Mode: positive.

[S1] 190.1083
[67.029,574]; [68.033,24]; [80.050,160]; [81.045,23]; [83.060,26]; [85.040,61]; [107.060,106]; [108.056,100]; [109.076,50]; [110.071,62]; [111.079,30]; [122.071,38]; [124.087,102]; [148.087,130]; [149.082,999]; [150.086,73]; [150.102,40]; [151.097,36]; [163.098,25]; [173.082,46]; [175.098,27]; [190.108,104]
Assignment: Ion formula C9H12N5+; adduct and structure open. Elutes at 6.6 min.
Peaks:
- 190.108 precursor
- 173.082 C9H9N4+ (loss of NH3)
- 150.102 C8H12N3+ (loss of CN2)
- 149.082 C7H9N4+ (loss of C2H3N)
- 148.087 C8H10N3+ (loss of CH2N2)
- 124.087 C6H10N3+ (loss of C3H2N2)
- 110.071 C5H8N3+ (loss of C4H4N2)
- 109.076 C6H9N2+ (loss of C3H3N3)
- 108.056 C5H6N3+ (loss of C4H6N2)
- 107.060 C6H7N2+ (loss of C3H5N3)
- 80.050 C5H6N+
- 67.029 C3H3N2+

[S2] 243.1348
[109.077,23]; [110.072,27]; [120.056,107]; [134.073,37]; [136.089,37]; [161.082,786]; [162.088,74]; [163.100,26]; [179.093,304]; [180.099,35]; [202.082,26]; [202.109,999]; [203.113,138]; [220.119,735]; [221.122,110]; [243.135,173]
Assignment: Ion formula C12H15N6+; adduct and structure open. Another ion of the same compound would help confirm this. Elutes at 6.6 min.
Peaks:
- 243.135 precursor
- 202.109 C10H12N5+ (loss of C2H3N)
- 161.082 C8H9N4+ (loss of C4H6N2)
- 120.056 C6H6N3+

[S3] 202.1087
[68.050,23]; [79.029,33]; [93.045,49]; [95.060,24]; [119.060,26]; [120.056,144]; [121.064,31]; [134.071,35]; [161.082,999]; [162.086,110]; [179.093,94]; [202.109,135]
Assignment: Ion formula C10H12N5+; adduct and structure open. Co-elutes with S2, which gives this ion as a fragment: possibly formed in the source. Elutes at 6.6 min.
Peaks:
- 202.109 precursor
- 161.082 C8H9N4+ (loss of C2H3N)
- 120.056 C6H6N3+ (loss of C4H6N2)
- 93.045 C5H5N2+

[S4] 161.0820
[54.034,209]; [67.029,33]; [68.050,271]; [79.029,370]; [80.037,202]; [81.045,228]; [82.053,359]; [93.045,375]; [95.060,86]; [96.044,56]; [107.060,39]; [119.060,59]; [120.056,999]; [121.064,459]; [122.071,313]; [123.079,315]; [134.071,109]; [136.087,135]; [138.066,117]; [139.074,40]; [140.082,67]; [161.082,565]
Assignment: Ion formula C8H9N4+; adduct and structure open. May be an in-source fragment of S2. Elutes at 6.6 min.
Peaks:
- 161.082 precursor
- 134.071 C7H8N3+ (loss of HCN)
- 122.071 C6H8N3+ (loss of C2HN)
- 120.056 C6H6N3+ (loss of C2H3N)
- 119.060 C7H7N2+ (loss of CH2N2)
- 95.060 C5H7N2+ (loss of C3H2N2)
- 93.045 C5H5N2+ (loss of C3H4N2)
- 81.045 C4H5N2+ (loss of C4H4N2)
- 79.029 C4H3N2+ (loss of C4H6N2)
- 68.050 C4H6N+ (loss of C4H3N3)
- 54.034 C3H4N+

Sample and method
Instrument: Q Exactive
Preparation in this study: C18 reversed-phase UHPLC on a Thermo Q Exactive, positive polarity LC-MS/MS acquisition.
Sample: method: C18 RP-UHPLC, positive mode, Q Exactive; run type: pooled QC
Dataset: ONR HumanStudy
